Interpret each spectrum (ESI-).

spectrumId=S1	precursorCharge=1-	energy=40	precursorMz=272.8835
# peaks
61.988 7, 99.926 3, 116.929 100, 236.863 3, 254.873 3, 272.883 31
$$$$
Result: Unassigned. RT = 1300 s

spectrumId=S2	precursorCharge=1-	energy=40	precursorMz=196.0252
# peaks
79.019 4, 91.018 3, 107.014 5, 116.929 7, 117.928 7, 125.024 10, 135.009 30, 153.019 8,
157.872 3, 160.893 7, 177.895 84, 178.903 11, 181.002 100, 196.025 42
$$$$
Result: Likely formula C8H7NO5 ([M-H]-, ion C8H6NO5-). (p = 1.00). RT = 1303 s.
Peaks:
79.019 C5H3O-
125.024 C6H5O3- (C2HNO2 lost)
153.019 C7H5O4- (HNCO lost)
196.025 C8H6NO5- (precursor)
Candidates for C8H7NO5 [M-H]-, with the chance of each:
5-Nitrovanillin, COc1cc(C=O)cc([N+](=O)[O-])c1O 0.60
(4-hydroxy-3-methoxyphenyl)-nitromethanone, COc1cc(C(=O)[N+](=O)[O-])ccc1O 0.03
none of these 0.37

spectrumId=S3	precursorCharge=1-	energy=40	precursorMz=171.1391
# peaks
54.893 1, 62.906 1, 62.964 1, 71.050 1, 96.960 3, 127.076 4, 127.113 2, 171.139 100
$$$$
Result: Likely formula C10H20O2 ([M-H]-, ion C10H19O2-). (p = 0.95). RT = 1305 s.
Peaks:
71.050 C4H7O-
127.076 C7H11O2- (C3H8 lost)
127.113 C8H15O- (C2H4O lost)
171.139 C10H19O2- (precursor)

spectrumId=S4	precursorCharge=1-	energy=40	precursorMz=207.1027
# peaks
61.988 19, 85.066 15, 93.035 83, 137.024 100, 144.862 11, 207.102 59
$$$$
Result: Composition C12H15O3-; not identified further. (p = 1.00). RT = 1306 s.
Peaks:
85.066 C5H9O-
93.035 C6H5O-
137.024 C7H5O3- (C5H10 lost)
207.102 C12H15O3- (precursor)

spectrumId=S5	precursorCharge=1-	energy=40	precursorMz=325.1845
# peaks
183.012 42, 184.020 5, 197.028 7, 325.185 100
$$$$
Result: Likely formula C18H30O3S ([M-H]-, ion C18H29O3S-). (p = 0.99). RT = 1307 s.
Peaks:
183.012 C8H7O3S-
184.020 C8H8O3S-•
197.028 C9H9O3S-
325.185 C18H29O3S- (precursor)
Candidates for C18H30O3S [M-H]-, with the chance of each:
4-dodecan-3-ylbenzenesulfonic acid, CCCCCCCCCC(CC)c1ccc(S(=O)(=O)O)cc1 0.09
4-dodecan-6-ylbenzenesulfonic acid, CCCCCCC(CCCCC)c1ccc(S(=O)(=O)O)cc1 0.09
4-dodecan-2-ylbenzenesulfonic acid, CCCCCCCCCCC(C)c1ccc(S(=O)(=O)O)cc1 0.06
Dodecylbenzenesulfonic acid, CCCCCCCCCCCCc1ccc(S(=O)(=O)O)cc1 0.05
none of these 0.71

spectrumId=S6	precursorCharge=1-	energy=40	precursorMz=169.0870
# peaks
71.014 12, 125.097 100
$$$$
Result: Likely formula C9H14O3 ([M-H]-, ion C9H13O3-). (p = 0.97). RT = 1307 s.
Peaks:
71.014 C3H3O2- (C6H10O lost)
125.097 C8H13O- (CO2 lost)
Candidates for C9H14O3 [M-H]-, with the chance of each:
CC(=O)C1CC(C(=O)O)C1(C)C 0.07
2,2-dimethyl-4-oxocyclohexane-1-carboxylic acid, CC1(C)CC(=O)CCC1C(=O)O 0.07
3,3-dimethyl-4-oxocyclohexane-1-carboxylic acid, CC1(C)CC(C(=O)O)CCC1=O 0.05
2,2-dimethyl-5-oxocyclohexane-1-carboxylic acid, CC1(C)CCC(=O)CC1C(=O)O 0.04
1-methyl-2-oxabicyclo[2.2.2]octane-3-carboxylic acid, CC12CCC(CC1)C(C(=O)O)O2 0.03
none of these 0.74

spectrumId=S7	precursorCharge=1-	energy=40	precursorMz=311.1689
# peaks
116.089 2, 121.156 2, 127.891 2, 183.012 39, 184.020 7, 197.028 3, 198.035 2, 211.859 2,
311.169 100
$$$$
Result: Likely formula C17H28O3S ([M-H]-, ion C17H27O3S-). (p = 0.98). RT = 1308 s.
Peaks:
183.012 C8H7O3S-
184.020 C8H8O3S-•
197.028 C9H9O3S-
311.169 C17H27O3S- (precursor)
Candidates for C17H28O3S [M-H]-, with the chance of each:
4-undecan-3-ylbenzenesulfonic acid, CCCCCCCCC(CC)c1ccc(S(=O)(=O)O)cc1 0.13
4-undecan-6-ylbenzenesulfonic acid, CCCCCC(CCCCC)c1ccc(S(=O)(=O)O)cc1 0.11
C11-LAS, CCCCCCC(CCCC)c1ccc(S(=O)(=O)O)cc1 0.07
4-undecan-2-ylbenzenesulfonic acid, CCCCCCCCCC(C)c1ccc(S(=O)(=O)O)cc1 0.07
none of these 0.62

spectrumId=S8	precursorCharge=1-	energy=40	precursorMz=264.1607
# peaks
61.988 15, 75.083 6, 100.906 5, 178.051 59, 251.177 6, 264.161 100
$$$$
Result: Composition C15H22NO3-; not identified further. (p = 0.94). RT = 1308 s.
Peaks:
178.051 C9H8NO3- (C6H14 lost)
264.161 C15H22NO3- (precursor)

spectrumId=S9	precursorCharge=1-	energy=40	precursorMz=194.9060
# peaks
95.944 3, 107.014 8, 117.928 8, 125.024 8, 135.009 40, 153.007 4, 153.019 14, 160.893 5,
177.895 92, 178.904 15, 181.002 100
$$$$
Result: No annotation. RT = 1309 s

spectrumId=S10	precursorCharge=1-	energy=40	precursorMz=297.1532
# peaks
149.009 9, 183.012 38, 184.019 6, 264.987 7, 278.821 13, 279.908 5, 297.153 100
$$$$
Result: Composition C16H25O3S-; not identified further. (p = 0.97). RT = 1309 s.
Peaks:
183.012 C8H7O3S-
184.019 C8H8O3S-•
297.153 C16H25O3S- (precursor)

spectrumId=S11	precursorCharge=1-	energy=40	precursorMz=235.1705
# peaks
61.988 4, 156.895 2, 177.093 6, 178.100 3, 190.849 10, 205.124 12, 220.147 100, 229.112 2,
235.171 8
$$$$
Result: Likely formula C15H24O2 ([M-H]-, ion C15H23O2-). Likely class: Phenols. (p = 1.00). RT = 1310 s.
Peaks:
177.093 C11H13O2- (C4H10 lost)
205.124 C13H17O2- (C2H6 lost)
220.147 C14H20O2-•
235.171 C15H23O2- (precursor)
Candidates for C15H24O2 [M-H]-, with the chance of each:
2,6-di-tert-butyl-4-methoxyphenol, COc1cc(C(C)(C)C)c(O)c(C(C)(C)C)c1 0.31
2,5-Di-tert-butyl-4-methoxyphenol, COc1cc(C(C)(C)C)c(O)cc1C(C)(C)C 0.16
none of these 0.53

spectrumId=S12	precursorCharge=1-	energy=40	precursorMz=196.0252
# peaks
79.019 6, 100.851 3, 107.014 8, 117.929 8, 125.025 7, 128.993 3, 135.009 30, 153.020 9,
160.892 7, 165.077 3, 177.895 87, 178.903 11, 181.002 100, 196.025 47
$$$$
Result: Likely formula C8H7NO5 ([M-H]-, ion C8H6NO5-). (p = 1.00). RT = 1314 s.
Peaks:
79.019 C5H3O-
125.025 C6H5O3- (C2HNO2 lost)
153.020 C7H5O4- (HNCO lost)
196.025 C8H6NO5- (precursor)
Candidates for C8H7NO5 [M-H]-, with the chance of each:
5-Nitrovanillin, COc1cc(C=O)cc([N+](=O)[O-])c1O 0.60
(4-hydroxy-3-methoxyphenyl)-nitromethanone, COc1cc(C(=O)[N+](=O)[O-])ccc1O 0.03
none of these 0.37

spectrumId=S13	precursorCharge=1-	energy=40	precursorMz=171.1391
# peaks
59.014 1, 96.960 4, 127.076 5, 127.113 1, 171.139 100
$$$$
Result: Likely formula C10H20O2 ([M-H]-, ion C10H19O2-). (p = 0.99). RT = 1316 s.
Peaks:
59.014 C2H3O2-
127.076 C7H11O2- (C3H8 lost)
127.113 C8H15O- (C2H4O lost)
171.139 C10H19O2- (precursor)

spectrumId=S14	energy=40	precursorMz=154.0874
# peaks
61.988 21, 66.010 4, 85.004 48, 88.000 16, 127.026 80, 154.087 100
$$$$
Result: Not annotated. RT = 1318 s

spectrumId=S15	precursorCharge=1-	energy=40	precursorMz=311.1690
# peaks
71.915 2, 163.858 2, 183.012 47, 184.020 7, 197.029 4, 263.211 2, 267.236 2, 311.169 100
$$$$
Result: Likely formula C17H28O3S ([M-H]-, ion C17H27O3S-). (p = 0.98). RT = 1319 s.
Peaks:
183.012 C8H7O3S-
184.020 C8H8O3S-•
197.029 C9H9O3S-
311.169 C17H27O3S- (precursor)
Candidates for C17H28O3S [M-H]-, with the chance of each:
4-undecan-3-ylbenzenesulfonic acid, CCCCCCCCC(CC)c1ccc(S(=O)(=O)O)cc1 0.13
4-undecan-6-ylbenzenesulfonic acid, CCCCCC(CCCCC)c1ccc(S(=O)(=O)O)cc1 0.11
C11-LAS, CCCCCCC(CCCC)c1ccc(S(=O)(=O)O)cc1 0.07
4-undecan-2-ylbenzenesulfonic acid, CCCCCCCCCC(C)c1ccc(S(=O)(=O)O)cc1 0.07
none of these 0.62

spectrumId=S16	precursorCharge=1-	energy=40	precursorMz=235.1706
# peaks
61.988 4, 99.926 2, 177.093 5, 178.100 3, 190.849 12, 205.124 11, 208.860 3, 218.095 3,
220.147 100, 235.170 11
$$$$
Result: Likely formula C15H24O2 ([M-H]-, ion C15H23O2-). (p = 1.00). RT = 1320 s.
Peaks:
177.093 C11H13O2- (C4H10 lost)
205.124 C13H17O2- (C2H6 lost)
220.147 C14H20O2-•
235.170 C15H23O2- (precursor)
Candidates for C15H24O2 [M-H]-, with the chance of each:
2,6-di-tert-butyl-4-methoxyphenol, COc1cc(C(C)(C)C)c(O)c(C(C)(C)C)c1 0.31
2,5-Di-tert-butyl-4-methoxyphenol, COc1cc(C(C)(C)C)c(O)cc1C(C)(C)C 0.16
none of these 0.53

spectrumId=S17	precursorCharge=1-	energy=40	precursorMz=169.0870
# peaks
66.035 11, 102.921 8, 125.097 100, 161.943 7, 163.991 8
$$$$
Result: Likely formula C9H14O3 ([M-H]-, ion C9H13O3-). (p = 0.91). RT = 1321 s.
Peaks:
125.097 C8H13O- (CO2 lost)

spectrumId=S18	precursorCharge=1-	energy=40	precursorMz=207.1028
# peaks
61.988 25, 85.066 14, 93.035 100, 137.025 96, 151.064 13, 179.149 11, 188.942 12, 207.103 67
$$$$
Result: Composition C12H15O3-; not identified further. (p = 1.00). RT = 1322 s.
Peaks:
85.066 C5H9O-
93.035 C6H5O-
137.025 C7H5O3- (C5H10 lost)
207.103 C12H15O3- (precursor)

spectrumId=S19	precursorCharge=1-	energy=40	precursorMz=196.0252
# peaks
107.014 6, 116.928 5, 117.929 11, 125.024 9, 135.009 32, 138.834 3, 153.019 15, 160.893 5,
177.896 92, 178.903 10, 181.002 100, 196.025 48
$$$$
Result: Likely formula C8H7NO5 ([M-H]-, ion C8H6NO5-). (p = 1.00). RT = 1325 s.
Peaks:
125.024 C6H5O3- (C2HNO2 lost)
153.019 C7H5O4- (HNCO lost)
196.025 C8H6NO5- (precursor)
Candidates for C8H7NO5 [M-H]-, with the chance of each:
5-Nitrovanillin, COc1cc(C=O)cc([N+](=O)[O-])c1O 0.60
(4-hydroxy-3-methoxyphenyl)-nitromethanone, COc1cc(C(=O)[N+](=O)[O-])ccc1O 0.03
none of these 0.37

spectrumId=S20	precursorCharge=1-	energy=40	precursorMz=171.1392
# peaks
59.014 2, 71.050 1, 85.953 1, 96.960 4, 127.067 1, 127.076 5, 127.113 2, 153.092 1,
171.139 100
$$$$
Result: Likely formula C10H20O2 ([M-H]-, ion C10H19O2-). (p = 0.95). RT = 1327 s.
Peaks:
59.014 C2H3O2-
71.050 C4H7O-
127.076 C7H11O2- (C3H8 lost)
127.113 C8H15O- (C2H4O lost)
171.139 C10H19O2- (precursor)

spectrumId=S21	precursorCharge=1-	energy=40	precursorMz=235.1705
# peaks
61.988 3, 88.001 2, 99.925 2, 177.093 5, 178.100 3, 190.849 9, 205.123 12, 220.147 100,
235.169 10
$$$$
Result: Likely formula C15H24O2 ([M-H]-, ion C15H23O2-). Likely class: Phenols. (p = 1.00). RT = 1331 s.
Peaks:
177.093 C11H13O2- (C4H10 lost)
205.123 C13H17O2- (C2H6 lost)
220.147 C14H20O2-•
235.169 C15H23O2- (precursor)
Candidates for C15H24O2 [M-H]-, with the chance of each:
2,6-di-tert-butyl-4-methoxyphenol, COc1cc(C(C)(C)C)c(O)c(C(C)(C)C)c1 0.31
2,5-Di-tert-butyl-4-methoxyphenol, COc1cc(C(C)(C)C)c(O)cc1C(C)(C)C 0.16
none of these 0.53

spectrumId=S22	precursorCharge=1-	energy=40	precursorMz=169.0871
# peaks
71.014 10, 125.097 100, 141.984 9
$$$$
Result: Likely formula C9H14O3 ([M-H]-, ion C9H13O3-). (p = 0.94). RT = 1332 s.
Peaks:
71.014 C3H3O2- (C6H10O lost)
125.097 C8H13O- (CO2 lost)
Candidates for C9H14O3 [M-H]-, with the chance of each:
CC(=O)C1CC(C(=O)O)C1(C)C 0.15
none of these 0.85

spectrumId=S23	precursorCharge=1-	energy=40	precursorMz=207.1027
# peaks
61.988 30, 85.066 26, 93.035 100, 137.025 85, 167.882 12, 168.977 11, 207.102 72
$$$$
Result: Composition C12H15O3-; not identified further. (p = 1.00). RT = 1333 s.
Peaks:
85.066 C5H9O-
93.035 C6H5O-
137.025 C7H5O3- (C5H10 lost)
207.102 C12H15O3- (precursor)

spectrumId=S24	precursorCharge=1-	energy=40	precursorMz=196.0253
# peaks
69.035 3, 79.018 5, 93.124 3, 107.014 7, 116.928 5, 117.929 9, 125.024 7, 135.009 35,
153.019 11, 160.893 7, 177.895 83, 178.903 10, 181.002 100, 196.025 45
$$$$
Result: Likely formula C8H7NO5 ([M-H]-, ion C8H6NO5-). (p = 1.00). RT = 1336 s.
Peaks:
79.018 C5H3O-
125.024 C6H5O3- (C2HNO2 lost)
153.019 C7H5O4- (HNCO lost)
196.025 C8H6NO5- (precursor)
Candidates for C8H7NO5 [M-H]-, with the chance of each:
5-Nitrovanillin, COc1cc(C=O)cc([N+](=O)[O-])c1O 0.60
(4-hydroxy-3-methoxyphenyl)-nitromethanone, COc1cc(C(=O)[N+](=O)[O-])ccc1O 0.03
none of these 0.37

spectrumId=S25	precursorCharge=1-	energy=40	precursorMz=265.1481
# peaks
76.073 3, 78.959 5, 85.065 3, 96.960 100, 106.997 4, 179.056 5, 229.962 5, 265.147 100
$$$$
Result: Likely formula C12H26O4S ([M-H]-, ion C12H25O4S-). (p = 0.95). RT = 1337 s.
Peaks:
96.960 HO4S-
265.147 C12H25O4S- (precursor)
Candidates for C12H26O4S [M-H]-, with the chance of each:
Dodecyl sulfate, CCCCCCCCCCCCOS(=O)(=O)O 0.30
none of these 0.70

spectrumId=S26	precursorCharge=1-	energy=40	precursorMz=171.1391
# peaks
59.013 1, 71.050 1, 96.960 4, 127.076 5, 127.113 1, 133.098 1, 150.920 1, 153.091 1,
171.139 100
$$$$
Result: Likely formula C10H20O2 ([M-H]-, ion C10H19O2-). (p = 0.95). RT = 1338 s.
Peaks:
59.013 C2H3O2-
71.050 C4H7O-
127.076 C7H11O2- (C3H8 lost)
127.113 C8H15O- (C2H4O lost)
171.139 C10H19O2- (precursor)

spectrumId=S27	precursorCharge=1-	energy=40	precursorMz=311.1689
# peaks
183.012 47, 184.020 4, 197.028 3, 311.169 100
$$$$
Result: Likely formula C17H28O3S ([M-H]-, ion C17H27O3S-). (p = 0.99). RT = 1340 s.
Peaks:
183.012 C8H7O3S-
197.028 C9H9O3S-
311.169 C17H27O3S- (precursor)
Candidates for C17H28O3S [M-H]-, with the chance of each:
4-undecan-3-ylbenzenesulfonic acid, CCCCCCCCC(CC)c1ccc(S(=O)(=O)O)cc1 0.13
4-undecan-6-ylbenzenesulfonic acid, CCCCCC(CCCCC)c1ccc(S(=O)(=O)O)cc1 0.11
C11-LAS, CCCCCCC(CCCC)c1ccc(S(=O)(=O)O)cc1 0.07
4-undecan-2-ylbenzenesulfonic acid, CCCCCCCCCC(C)c1ccc(S(=O)(=O)O)cc1 0.07
none of these 0.62

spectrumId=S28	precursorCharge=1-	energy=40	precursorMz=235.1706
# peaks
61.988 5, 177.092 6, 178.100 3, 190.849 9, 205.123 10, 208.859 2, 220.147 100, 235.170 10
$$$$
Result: Likely formula C15H24O2 ([M-H]-, ion C15H23O2-). (p = 1.00). RT = 1342 s.
Peaks:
177.092 C11H13O2- (C4H10 lost)
205.123 C13H17O2- (C2H6 lost)
220.147 C14H20O2-•
235.170 C15H23O2- (precursor)
Candidates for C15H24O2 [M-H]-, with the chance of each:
2,6-di-tert-butyl-4-methoxyphenol, COc1cc(C(C)(C)C)c(O)c(C(C)(C)C)c1 0.31
2,5-Di-tert-butyl-4-methoxyphenol, COc1cc(C(C)(C)C)c(O)cc1C(C)(C)C 0.16
none of these 0.53

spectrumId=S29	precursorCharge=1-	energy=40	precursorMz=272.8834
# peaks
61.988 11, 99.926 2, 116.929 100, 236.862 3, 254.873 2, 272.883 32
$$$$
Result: No confident match or formula. RT = 1343 s

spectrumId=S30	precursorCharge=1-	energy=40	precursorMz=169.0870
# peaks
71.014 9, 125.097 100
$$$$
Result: Likely formula C9H14O3 ([M-H]-, ion C9H13O3-). (p = 0.97). RT = 1343 s.
Peaks:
71.014 C3H3O2- (C6H10O lost)
125.097 C8H13O- (CO2 lost)
Candidates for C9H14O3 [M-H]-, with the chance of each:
CC(=O)C1CC(C(=O)O)C1(C)C 0.10
2,2-dimethyl-4-oxocyclohexane-1-carboxylic acid, CC1(C)CC(=O)CCC1C(=O)O 0.08
3,3-dimethyl-4-oxocyclohexane-1-carboxylic acid, CC1(C)CC(C(=O)O)CCC1=O 0.05
2,2-dimethyl-5-oxocyclohexane-1-carboxylic acid, CC1(C)CCC(=O)CC1C(=O)O 0.04
1-methyl-2-oxabicyclo[2.2.2]octane-3-carboxylic acid, CC12CCC(CC1)C(C(=O)O)O2 0.03
none of these 0.70

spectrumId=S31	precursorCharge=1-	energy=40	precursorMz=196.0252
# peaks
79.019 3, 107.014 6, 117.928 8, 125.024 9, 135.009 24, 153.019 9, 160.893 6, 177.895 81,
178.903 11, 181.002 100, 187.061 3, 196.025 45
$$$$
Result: Likely formula C8H7NO5 ([M-H]-, ion C8H6NO5-). (p = 1.00). RT = 1347 s.
Peaks:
125.024 C6H5O3- (C2HNO2 lost)
153.019 C7H5O4- (HNCO lost)
196.025 C8H6NO5- (precursor)
Candidates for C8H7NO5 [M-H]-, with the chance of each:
5-Nitrovanillin, COc1cc(C=O)cc([N+](=O)[O-])c1O 0.60
(4-hydroxy-3-methoxyphenyl)-nitromethanone, COc1cc(C(=O)[N+](=O)[O-])ccc1O 0.03
none of these 0.37

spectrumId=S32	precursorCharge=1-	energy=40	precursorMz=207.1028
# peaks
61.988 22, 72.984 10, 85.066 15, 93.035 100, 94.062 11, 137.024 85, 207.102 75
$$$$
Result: Composition C12H15O3-; not identified further. (p = 1.00). RT = 1347 s.
Peaks:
85.066 C5H9O-
93.035 C6H5O-
137.024 C7H5O3- (C5H10 lost)
207.102 C12H15O3- (precursor)

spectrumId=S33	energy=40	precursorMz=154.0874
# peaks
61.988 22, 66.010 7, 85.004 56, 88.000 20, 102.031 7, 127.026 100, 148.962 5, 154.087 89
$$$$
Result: No confident match or formula. RT = 1350 s

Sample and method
Mass spectrometer: Thermo Q Exactive HF-X Orbitrap
Run type: pooled QC
Method: negative ion data-dependent MS/MS
Run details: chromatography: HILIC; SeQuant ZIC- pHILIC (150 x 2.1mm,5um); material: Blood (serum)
Title: Aromatic Microbial Metabolite Hippuric Acid Potentiates Pro-Inflammatory Responses in Macrophages through TLR-MyD88 Signaling and Lipid Remodeling - Non-targeted metabolomics of C57BL/6 mice infected with Escherichia coli
